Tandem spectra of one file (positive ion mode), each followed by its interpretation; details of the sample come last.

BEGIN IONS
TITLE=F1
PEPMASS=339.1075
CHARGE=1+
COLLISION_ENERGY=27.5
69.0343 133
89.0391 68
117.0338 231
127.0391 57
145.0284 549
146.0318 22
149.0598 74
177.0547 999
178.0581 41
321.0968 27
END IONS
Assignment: Composition C16H19O8+; not identified further.
Peaks:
m/z 177.0547 C10H9O3+
m/z 149.0598 C9H9O2+
m/z 145.0284 C9H5O2+
m/z 127.0391 C6H7O3+
m/z 117.0338 C8H5O+
m/z 89.0391 C7H5+
m/z 69.0343 C4H5O+

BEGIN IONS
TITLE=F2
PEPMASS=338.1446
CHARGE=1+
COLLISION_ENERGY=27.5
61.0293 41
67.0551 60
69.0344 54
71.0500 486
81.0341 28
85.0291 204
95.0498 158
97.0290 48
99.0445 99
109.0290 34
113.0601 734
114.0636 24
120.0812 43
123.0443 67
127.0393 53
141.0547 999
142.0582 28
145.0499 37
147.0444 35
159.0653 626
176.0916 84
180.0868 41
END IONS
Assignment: Ion C13H24NO9+, likely [M+NH4]+ of C13H20O9; structure open.
Peaks:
m/z 180.0868 C6H14NO5+
m/z 176.0916 C7H14NO4+
m/z 159.0653 C7H11O4+
m/z 141.0547 C7H9O3+
m/z 127.0393 C6H7O3+
m/z 123.0443 C7H7O2+
m/z 113.0601 C6H9O2+
m/z 99.0445 C5H7O2+
m/z 97.0290 C5H5O2+
m/z 95.0498 C6H7O+
m/z 85.0291 C4H5O2+
m/z 71.0500 C4H7O+
m/z 69.0344 C4H5O+
m/z 67.0551 C5H7+
m/z 61.0293 C2H5O2+

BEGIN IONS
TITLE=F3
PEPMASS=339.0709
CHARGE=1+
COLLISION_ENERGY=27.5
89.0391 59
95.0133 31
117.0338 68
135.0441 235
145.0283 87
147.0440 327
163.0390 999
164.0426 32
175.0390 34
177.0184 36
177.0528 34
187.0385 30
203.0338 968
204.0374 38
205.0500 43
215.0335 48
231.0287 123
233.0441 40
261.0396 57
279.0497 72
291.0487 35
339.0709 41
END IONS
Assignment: Ion C15H15O9+, likely [M+H]+ of C15H14O9; structure open.
Peaks:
m/z 339.0709 C15H15O9+ precursor
m/z 279.0497 C13H11O7+
m/z 261.0396 C13H9O6+
m/z 233.0441 C12H9O5+
m/z 231.0287 C12H7O5+
m/z 215.0335 C12H7O4+
m/z 205.0500 C11H9O4+
m/z 203.0338 C11H7O4+
m/z 163.0390 C9H7O3+
m/z 147.0440 C9H7O2+
m/z 145.0283 C9H5O2+
m/z 135.0441 C8H7O2+
m/z 117.0338 C8H5O+
m/z 89.0391 C7H5+

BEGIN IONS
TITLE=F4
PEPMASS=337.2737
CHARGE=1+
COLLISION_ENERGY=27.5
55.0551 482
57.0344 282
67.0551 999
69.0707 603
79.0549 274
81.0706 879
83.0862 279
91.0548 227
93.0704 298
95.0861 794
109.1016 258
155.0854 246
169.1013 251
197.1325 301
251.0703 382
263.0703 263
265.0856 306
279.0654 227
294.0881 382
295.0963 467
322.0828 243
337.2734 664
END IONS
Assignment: Composition C21H37O3+; not identified further.
Peaks:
m/z 337.2734 C21H37O3+ precursor
m/z 169.1013 C13H13+
m/z 155.0854 C12H11+
m/z 109.1016 C8H13+
m/z 95.0861 C7H11+
m/z 93.0704 C7H9+
m/z 91.0548 C7H7+
m/z 83.0862 C6H11+
m/z 81.0706 C6H9+
m/z 79.0549 C6H7+
m/z 69.0707 C5H9+
m/z 67.0551 C5H7+
m/z 57.0344 C3H5O+
m/z 55.0551 C4H7+

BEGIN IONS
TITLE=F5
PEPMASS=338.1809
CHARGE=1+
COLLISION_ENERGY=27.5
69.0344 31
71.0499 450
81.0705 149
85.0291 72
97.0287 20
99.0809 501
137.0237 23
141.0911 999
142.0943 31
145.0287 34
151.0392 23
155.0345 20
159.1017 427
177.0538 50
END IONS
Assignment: Ion C14H28NO8+, likely [M+NH4]+ of C14H24O8; structure open.
Possible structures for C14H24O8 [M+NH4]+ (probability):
11% CCCC(=O)CCCC(=O)OC1OC(CO)C(O)C(O)C1O (in silico)
89% something else
Peaks:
m/z 159.1017 C8H15O3+
m/z 141.0911 C8H13O2+
m/z 99.0809 C6H11O+
m/z 85.0291 C4H5O2+
m/z 81.0705 C6H9+
m/z 71.0499 C4H7O+

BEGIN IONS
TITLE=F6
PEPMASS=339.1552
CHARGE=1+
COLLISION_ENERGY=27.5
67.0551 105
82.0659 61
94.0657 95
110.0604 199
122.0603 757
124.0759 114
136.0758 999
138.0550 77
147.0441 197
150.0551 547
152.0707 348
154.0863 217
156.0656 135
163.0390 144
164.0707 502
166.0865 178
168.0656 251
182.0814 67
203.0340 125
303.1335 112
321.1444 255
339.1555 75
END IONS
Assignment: Composition C16H23N2O6+; not identified further.
Peaks:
m/z 339.1555 C16H23N2O6+ precursor
m/z 321.1444 C16H21N2O5+
m/z 303.1335 C16H19N2O4+
m/z 182.0814 C9H12NO3+
m/z 168.0656 C8H10NO3+
m/z 166.0865 C9H12NO2+
m/z 164.0707 C9H10NO2+
m/z 163.0390 C9H7O3+
m/z 156.0656 C7H10NO3+
m/z 154.0863 C8H12NO2+
m/z 152.0707 C8H10NO2+
m/z 150.0551 C8H8NO2+
m/z 147.0441 C9H7O2+
m/z 138.0550 C7H8NO2+
m/z 136.0758 C8H10NO+
m/z 124.0759 C7H10NO+
m/z 122.0603 C7H8NO+
m/z 110.0604 C6H8NO+
m/z 94.0657 C6H8N+
m/z 82.0659 C5H8N+
m/z 67.0551 C5H7+

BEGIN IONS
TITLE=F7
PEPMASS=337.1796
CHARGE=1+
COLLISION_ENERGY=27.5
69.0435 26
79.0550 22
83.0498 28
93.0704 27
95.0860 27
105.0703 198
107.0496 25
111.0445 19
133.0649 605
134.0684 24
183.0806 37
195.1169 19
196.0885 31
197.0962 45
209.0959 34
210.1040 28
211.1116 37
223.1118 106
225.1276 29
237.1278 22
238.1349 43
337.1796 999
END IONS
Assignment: Composition C22H25O3+; not identified further.
Peaks:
m/z 337.1796 C22H25O3+ precursor
m/z 225.1276 C16H17O+
m/z 223.1118 C16H15O+
m/z 211.1116 C15H15O+
m/z 209.0959 C15H13O+
m/z 197.0962 C14H13O+
m/z 183.0806 C13H11O+
m/z 133.0649 C9H9O+
m/z 107.0496 C7H7O+
m/z 105.0703 C8H9+
m/z 95.0860 C7H11+
m/z 93.0704 C7H9+
m/z 83.0498 C5H7O+

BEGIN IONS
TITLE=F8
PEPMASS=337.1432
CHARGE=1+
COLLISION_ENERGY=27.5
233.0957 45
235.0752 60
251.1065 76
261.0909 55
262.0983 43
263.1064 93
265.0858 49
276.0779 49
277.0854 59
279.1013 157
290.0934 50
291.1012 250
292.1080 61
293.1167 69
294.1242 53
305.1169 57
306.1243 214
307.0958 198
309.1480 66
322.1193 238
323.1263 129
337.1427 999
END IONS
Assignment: Composition C21H21O4+; not identified further.
Peaks:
m/z 337.1427 C21H21O4+ precursor
m/z 305.1169 C20H17O3+
m/z 291.1012 C19H15O3+
m/z 290.0934 C19H14O3+•
m/z 279.1013 C18H15O3+
m/z 277.0854 C18H13O3+
m/z 276.0779 C18H12O3+•
m/z 265.0858 C17H13O3+
m/z 263.1064 C18H15O2+
m/z 262.0983 C18H14O2+•
m/z 261.0909 C18H13O2+
m/z 251.1065 C17H15O2+
m/z 235.0752 C16H11O2+
m/z 233.0957 C17H13O+

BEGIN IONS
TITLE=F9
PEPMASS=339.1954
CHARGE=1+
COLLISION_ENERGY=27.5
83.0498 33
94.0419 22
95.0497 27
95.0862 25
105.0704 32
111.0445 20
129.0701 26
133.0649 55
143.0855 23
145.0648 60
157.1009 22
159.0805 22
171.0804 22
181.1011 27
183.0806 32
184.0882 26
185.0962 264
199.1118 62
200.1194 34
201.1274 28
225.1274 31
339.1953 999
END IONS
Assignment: Composition C22H27O3+; not identified further.
Peaks:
m/z 339.1953 C22H27O3+ precursor
m/z 225.1274 C16H17O+
m/z 201.1274 C14H17O+
m/z 200.1194 C14H16O+•
m/z 199.1118 C14H15O+
m/z 185.0962 C13H13O+
m/z 183.0806 C13H11O+
m/z 181.1011 C14H13+
m/z 171.0804 C12H11O+
m/z 159.0805 C11H11O+
m/z 157.1009 C12H13+
m/z 145.0648 C10H9O+
m/z 143.0855 C11H11+
m/z 133.0649 C9H9O+
m/z 129.0701 C10H9+
m/z 111.0445 C6H7O2+
m/z 105.0704 C8H9+
m/z 95.0862 C7H11+
m/z 95.0497 C6H7O+
m/z 83.0498 C5H7O+

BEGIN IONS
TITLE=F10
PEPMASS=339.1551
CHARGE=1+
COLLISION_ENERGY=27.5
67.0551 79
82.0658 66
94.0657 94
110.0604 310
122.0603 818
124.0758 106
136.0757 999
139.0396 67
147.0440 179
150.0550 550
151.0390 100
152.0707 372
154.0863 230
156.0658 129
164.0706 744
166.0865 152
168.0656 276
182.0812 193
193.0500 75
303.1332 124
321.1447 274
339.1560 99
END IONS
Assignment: Composition C16H23N2O6+; not identified further.
Peaks:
m/z 339.1560 C16H23N2O6+ precursor
m/z 321.1447 C16H21N2O5+
m/z 193.0500 C10H9O4+
m/z 182.0812 C9H12NO3+
m/z 168.0656 C8H10NO3+
m/z 166.0865 C9H12NO2+
m/z 164.0706 C9H10NO2+
m/z 156.0658 C7H10NO3+
m/z 154.0863 C8H12NO2+
m/z 152.0707 C8H10NO2+
m/z 151.0390 C8H7O3+
m/z 150.0550 C8H8NO2+
m/z 147.0440 C9H7O2+
m/z 139.0396 C7H7O3+
m/z 136.0757 C8H10NO+
m/z 124.0758 C7H10NO+
m/z 122.0603 C7H8NO+
m/z 110.0604 C6H8NO+
m/z 94.0657 C6H8N+
m/z 82.0658 C5H8N+
m/z 67.0551 C5H7+

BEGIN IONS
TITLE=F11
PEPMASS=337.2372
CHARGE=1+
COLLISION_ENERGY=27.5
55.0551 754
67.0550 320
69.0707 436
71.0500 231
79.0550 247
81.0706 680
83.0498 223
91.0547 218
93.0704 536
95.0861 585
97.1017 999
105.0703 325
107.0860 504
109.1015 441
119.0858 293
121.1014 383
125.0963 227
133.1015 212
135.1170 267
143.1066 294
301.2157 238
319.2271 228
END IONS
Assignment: Composition C20H33O4+; not identified further.
Peaks:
m/z 319.2271 C20H31O3+
m/z 143.1066 C8H15O2+
m/z 135.1170 C10H15+
m/z 133.1015 C10H13+
m/z 125.0963 C8H13O+
m/z 121.1014 C9H13+
m/z 119.0858 C9H11+
m/z 109.1015 C8H13+
m/z 107.0860 C8H11+
m/z 105.0703 C8H9+
m/z 97.1017 C7H13+
m/z 95.0861 C7H11+
m/z 93.0704 C7H9+
m/z 91.0547 C7H7+
m/z 83.0498 C5H7O+
m/z 81.0706 C6H9+
m/z 79.0550 C6H7+
m/z 71.0500 C4H7O+
m/z 69.0707 C5H9+
m/z 67.0550 C5H7+
m/z 55.0551 C4H7+

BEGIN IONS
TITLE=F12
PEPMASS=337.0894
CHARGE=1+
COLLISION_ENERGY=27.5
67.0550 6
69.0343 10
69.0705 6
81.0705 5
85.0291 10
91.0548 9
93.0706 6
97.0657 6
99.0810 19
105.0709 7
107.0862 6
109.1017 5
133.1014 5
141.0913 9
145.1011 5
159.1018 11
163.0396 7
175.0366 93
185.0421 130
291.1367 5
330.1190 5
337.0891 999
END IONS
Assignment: Ion C14H18NaO8+, likely [M+Na]+ of C14H18O8; structure open.
Peaks:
m/z 337.0891 C14H18NaO8+ precursor
m/z 185.0421 C6H10NaO5+
m/z 175.0366 C8H8NaO3+
m/z 163.0396 C9H7O3+
m/z 159.1018 C8H15O3+
m/z 141.0913 C8H13O2+
m/z 107.0862 C8H11+
m/z 105.0709 C8H9+
m/z 99.0810 C6H11O+
m/z 97.0657 C6H9O+
m/z 93.0706 C7H9+
m/z 91.0548 C7H7+
m/z 85.0291 C4H5O2+
m/z 69.0705 C5H9+
m/z 69.0343 C4H5O+
m/z 67.0550 C5H7+

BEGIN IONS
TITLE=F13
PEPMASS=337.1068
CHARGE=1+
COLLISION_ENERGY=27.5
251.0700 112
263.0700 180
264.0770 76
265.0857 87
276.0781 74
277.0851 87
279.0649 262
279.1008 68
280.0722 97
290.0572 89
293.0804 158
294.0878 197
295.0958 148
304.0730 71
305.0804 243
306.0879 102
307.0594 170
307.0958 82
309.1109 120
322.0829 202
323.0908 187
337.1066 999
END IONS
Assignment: Composition C20H17O5+; not identified further.
Peaks:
m/z 337.1066 C20H17O5+ precursor
m/z 305.0804 C19H13O4+
m/z 304.0730 C19H12O4+•
m/z 293.0804 C18H13O4+
m/z 290.0572 C18H10O4+•
m/z 279.0649 C17H11O4+
m/z 276.0781 C18H12O3+•
m/z 265.0857 C17H13O3+
m/z 263.0700 C17H11O3+
m/z 251.0700 C16H11O3+

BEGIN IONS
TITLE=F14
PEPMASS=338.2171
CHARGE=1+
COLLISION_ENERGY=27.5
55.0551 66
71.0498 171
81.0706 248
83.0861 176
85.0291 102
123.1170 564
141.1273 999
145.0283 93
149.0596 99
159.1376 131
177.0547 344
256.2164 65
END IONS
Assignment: Ion C15H32NO7+, likely [M+NH4]+ of C15H28O7; structure open.
Peaks:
m/z 177.0547 C10H9O3+
m/z 159.1376 C9H19O2+
m/z 149.0596 C9H9O2+
m/z 145.0283 C9H5O2+
m/z 141.1273 C9H17O+
m/z 123.1170 C9H15+
m/z 85.0291 C4H5O2+
m/z 83.0861 C6H11+
m/z 81.0706 C6H9+
m/z 71.0498 C4H7O+
m/z 55.0551 C4H7+

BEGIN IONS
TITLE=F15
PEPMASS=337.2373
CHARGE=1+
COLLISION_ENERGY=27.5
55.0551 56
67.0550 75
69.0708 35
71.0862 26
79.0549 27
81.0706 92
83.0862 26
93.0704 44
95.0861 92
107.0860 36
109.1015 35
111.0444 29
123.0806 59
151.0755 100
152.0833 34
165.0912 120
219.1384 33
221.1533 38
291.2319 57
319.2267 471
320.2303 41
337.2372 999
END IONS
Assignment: Composition C20H33O4+; not identified further.
Peaks:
m/z 337.2372 C20H33O4+ precursor
m/z 319.2267 C20H31O3+
m/z 291.2319 C19H31O2+
m/z 221.1533 C14H21O2+
m/z 219.1384 C14H19O2+
m/z 165.0912 C10H13O2+
m/z 151.0755 C9H11O2+
m/z 123.0806 C8H11O+
m/z 111.0444 C6H7O2+
m/z 109.1015 C8H13+
m/z 107.0860 C8H11+
m/z 95.0861 C7H11+
m/z 93.0704 C7H9+
m/z 83.0862 C6H11+
m/z 81.0706 C6H9+
m/z 79.0549 C6H7+
m/z 71.0862 C5H11+
m/z 69.0708 C5H9+
m/z 67.0550 C5H7+
m/z 55.0551 C4H7+

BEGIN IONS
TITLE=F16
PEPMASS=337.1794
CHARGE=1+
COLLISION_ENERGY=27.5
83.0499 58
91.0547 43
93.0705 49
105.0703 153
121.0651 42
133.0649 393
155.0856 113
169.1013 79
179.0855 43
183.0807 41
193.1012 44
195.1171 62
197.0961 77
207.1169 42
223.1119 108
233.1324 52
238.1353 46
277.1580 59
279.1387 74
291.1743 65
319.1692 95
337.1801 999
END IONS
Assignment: Composition C22H25O3+; not identified further.
Peaks:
m/z 337.1801 C22H25O3+ precursor
m/z 319.1692 C22H23O2+
m/z 291.1743 C21H23O+
m/z 279.1387 C19H19O2+
m/z 238.1353 C17H18O+•
m/z 233.1324 C18H17+
m/z 223.1119 C16H15O+
m/z 207.1169 C16H15+
m/z 197.0961 C14H13O+
m/z 195.1171 C15H15+
m/z 193.1012 C15H13+
m/z 183.0807 C13H11O+
m/z 179.0855 C14H11+
m/z 169.1013 C13H13+
m/z 155.0856 C12H11+
m/z 133.0649 C9H9O+
m/z 121.0651 C8H9O+
m/z 105.0703 C8H9+
m/z 93.0705 C7H9+
m/z 91.0547 C7H7+
m/z 83.0499 C5H7O+

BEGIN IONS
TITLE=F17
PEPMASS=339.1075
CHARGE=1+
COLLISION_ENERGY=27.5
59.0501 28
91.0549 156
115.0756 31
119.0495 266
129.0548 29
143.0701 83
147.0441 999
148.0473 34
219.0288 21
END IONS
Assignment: Composition C16H19O8+; not identified further.
Peaks:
m/z 147.0441 C9H7O2+
m/z 143.0701 C7H11O3+
m/z 119.0495 C8H7O+
m/z 91.0549 C7H7+

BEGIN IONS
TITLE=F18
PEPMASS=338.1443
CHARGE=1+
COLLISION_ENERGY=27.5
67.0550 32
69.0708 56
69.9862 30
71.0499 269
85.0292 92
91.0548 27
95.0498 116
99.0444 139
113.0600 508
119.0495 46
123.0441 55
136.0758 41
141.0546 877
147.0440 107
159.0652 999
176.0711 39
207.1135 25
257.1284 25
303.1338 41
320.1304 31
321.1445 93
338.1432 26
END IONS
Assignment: Ion C13H24NO9+, likely [M+NH4]+ of C13H20O9; structure open.
Peaks:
m/z 338.1432 C13H24NO9+ precursor
m/z 159.0652 C7H11O4+
m/z 147.0440 C9H7O2+
m/z 141.0546 C7H9O3+
m/z 123.0441 C7H7O2+
m/z 119.0495 C8H7O+
m/z 113.0600 C6H9O2+
m/z 99.0444 C5H7O2+
m/z 95.0498 C6H7O+
m/z 85.0292 C4H5O2+
m/z 71.0499 C4H7O+
m/z 69.0708 C5H9+

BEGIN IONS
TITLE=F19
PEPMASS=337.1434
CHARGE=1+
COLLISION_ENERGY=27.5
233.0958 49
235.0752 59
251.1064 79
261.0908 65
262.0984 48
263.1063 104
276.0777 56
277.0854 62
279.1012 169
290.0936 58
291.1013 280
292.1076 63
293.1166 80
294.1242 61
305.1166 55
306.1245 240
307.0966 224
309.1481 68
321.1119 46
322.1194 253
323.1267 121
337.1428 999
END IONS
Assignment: Composition C21H21O4+; not identified further.
Peaks:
m/z 337.1428 C21H21O4+ precursor
m/z 321.1119 C20H17O4+
m/z 309.1481 C20H21O3+
m/z 307.0966 C19H15O4+
m/z 291.1013 C19H15O3+
m/z 290.0936 C19H14O3+•
m/z 279.1012 C18H15O3+
m/z 276.0777 C18H12O3+•
m/z 263.1063 C18H15O2+
m/z 262.0984 C18H14O2+•
m/z 261.0908 C18H13O2+
m/z 251.1064 C17H15O2+
m/z 235.0752 C16H11O2+
m/z 233.0958 C17H13O+

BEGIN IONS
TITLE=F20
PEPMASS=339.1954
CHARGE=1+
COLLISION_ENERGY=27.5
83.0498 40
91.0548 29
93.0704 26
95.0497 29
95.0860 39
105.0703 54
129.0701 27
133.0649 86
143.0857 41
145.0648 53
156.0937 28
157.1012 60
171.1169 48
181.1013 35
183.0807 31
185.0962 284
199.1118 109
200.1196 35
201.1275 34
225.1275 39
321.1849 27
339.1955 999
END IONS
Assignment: Composition C22H27O3+; not identified further.
Peaks:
m/z 339.1955 C22H27O3+ precursor
m/z 321.1849 C22H25O2+
m/z 225.1275 C16H17O+
m/z 201.1275 C14H17O+
m/z 200.1196 C14H16O+•
m/z 199.1118 C14H15O+
m/z 185.0962 C13H13O+
m/z 183.0807 C13H11O+
m/z 181.1013 C14H13+
m/z 171.1169 C13H15+
m/z 157.1012 C12H13+
m/z 145.0648 C10H9O+
m/z 143.0857 C11H11+
m/z 133.0649 C9H9O+
m/z 129.0701 C10H9+
m/z 105.0703 C8H9+
m/z 95.0860 C7H11+
m/z 95.0497 C6H7O+
m/z 93.0704 C7H9+
m/z 91.0548 C7H7+
m/z 83.0498 C5H7O+

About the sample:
Organism listed for the study: Schisandra chinensis
Instrument: Q Exactive
Project: Reference metabolome of Schisandra chinensis, several tissues, redundant spectra removed
